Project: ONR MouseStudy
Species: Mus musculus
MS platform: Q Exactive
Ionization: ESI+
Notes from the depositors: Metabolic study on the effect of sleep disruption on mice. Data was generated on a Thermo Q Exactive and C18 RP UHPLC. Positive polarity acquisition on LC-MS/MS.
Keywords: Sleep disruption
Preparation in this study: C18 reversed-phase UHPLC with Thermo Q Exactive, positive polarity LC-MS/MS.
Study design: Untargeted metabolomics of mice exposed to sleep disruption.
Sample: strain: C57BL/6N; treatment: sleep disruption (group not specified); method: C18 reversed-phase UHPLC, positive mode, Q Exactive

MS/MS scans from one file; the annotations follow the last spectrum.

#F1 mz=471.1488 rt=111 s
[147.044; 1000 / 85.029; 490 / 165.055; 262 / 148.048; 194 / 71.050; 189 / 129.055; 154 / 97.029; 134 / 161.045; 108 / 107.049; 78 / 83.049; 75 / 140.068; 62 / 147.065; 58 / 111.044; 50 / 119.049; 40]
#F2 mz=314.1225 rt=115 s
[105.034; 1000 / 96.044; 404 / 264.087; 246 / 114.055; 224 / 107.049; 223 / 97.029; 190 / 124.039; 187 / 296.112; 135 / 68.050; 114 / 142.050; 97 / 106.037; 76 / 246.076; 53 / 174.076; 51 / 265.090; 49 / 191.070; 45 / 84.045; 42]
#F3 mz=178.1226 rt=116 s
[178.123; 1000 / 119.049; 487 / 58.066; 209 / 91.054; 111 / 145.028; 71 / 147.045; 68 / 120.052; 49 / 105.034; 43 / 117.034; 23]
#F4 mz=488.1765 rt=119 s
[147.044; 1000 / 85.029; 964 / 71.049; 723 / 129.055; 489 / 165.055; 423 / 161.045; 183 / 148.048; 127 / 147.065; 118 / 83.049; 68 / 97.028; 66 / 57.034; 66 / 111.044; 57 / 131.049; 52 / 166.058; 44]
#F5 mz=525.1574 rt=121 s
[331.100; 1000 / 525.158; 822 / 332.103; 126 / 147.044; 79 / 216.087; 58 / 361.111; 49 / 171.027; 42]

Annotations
F1 (471.1488): Composition C21H27O12+; not identified further.
Peak assignments: m/z 165.055 C9H9O3+; m/z 161.045 C6H9O5+; m/z 147.065 C6H11O4+; m/z 129.055 C6H9O3+; m/z 119.049 C8H7O+; m/z 111.044 C6H7O2+; m/z 107.049 C7H7O+; m/z 97.029 C5H5O2+; m/z 85.029 C4H5O2+; m/z 83.049 C5H7O+; m/z 71.050 C4H7O+
F2 (314.1225): Ion C14H20NO7+, likely [M+H]+ of C14H19NO7; structure open.
Peak assignments: m/z 296.112 C14H18NO6+ (loss of H2O); m/z 264.087 C13H14NO5+ (loss of CH6O2); m/z 246.076 C13H12NO4+ (loss of CH8O3); m/z 191.070 C11H11O3+ (loss of C3H9NO4); m/z 174.076 C7H12NO4+ (loss of C7H8O3); m/z 142.050 C6H8NO3+ (loss of C8H12O4); m/z 124.039 C6H6NO2+ (loss of C8H14O5); m/z 114.055 C5H8NO2+; m/z 107.049 C7H7O+; m/z 105.034 C7H5O+; m/z 97.029 C5H5O2+; m/z 96.044 C5H6NO+; m/z 84.045 C4H6NO+; m/z 68.050 C4H6N+
F3 (178.1226): Composition C11H16NO+; not identified further.
Peak assignments: m/z 178.123 C11H16NO+ precursor; m/z 119.049 C8H7O+ (loss of C3H9N); m/z 105.034 C7H5O+ (loss of C4H11N); m/z 91.054 C7H7+ (loss of C4H9NO); m/z 58.066 C3H8N+ (loss of C8H8O)
Chance of each structure for C11H16NO [M]+: (2-formylphenyl)methyl-trimethylazanium, C[N+](C)(C)Cc1ccccc1C=O (16%); trimethyl(phenacyl)azanium, C[N+](C)(C)CC(=O)c1ccccc1 (9%); (3-formylphenyl)methyl-trimethylazanium, C[N+](C)(C)Cc1cccc(C=O)c1 (6%); other (69%)
F4 (488.1765): Ion C21H30NO12+, likely [M+NH4]+ of C21H26O12; structure open. Confidence 1.00.
Peak assignments: m/z 165.055 C9H9O3+; m/z 161.045 C6H9O5+; m/z 147.065 C6H11O4+; m/z 131.049 C9H7O+; m/z 129.055 C6H9O3+; m/z 111.044 C6H7O2+; m/z 97.028 C5H5O2+; m/z 85.029 C4H5O2+; m/z 83.049 C5H7O+; m/z 71.049 C4H7O+; m/z 57.034 C3H5O+
F5 (525.1574): Ion C22H30NaO13+, likely [M+Na]+ of C22H30O13; structure open. Confidence 0.91.
Peak assignments: m/z 525.158 C22H30NaO13+ precursor; m/z 331.100 C12H20NaO9+ (loss of C10H10O4); m/z 171.027 C5H8NaO5+
Chance of each structure for C22H30O13 [M+Na]+: Clemomandshuricoside B, COc1cc(C=CC(=O)OC2OC(COC3OC(C)C(O)C(O)C3O)C(O)C(O)C2O)ccc1O (11%); COc1cc(C=CC(=O)O)ccc1OC1OC(COC2OC(C)C(O)C(O)C2O)C(O)C(O)C1O (in silico) (5%); other (84%)
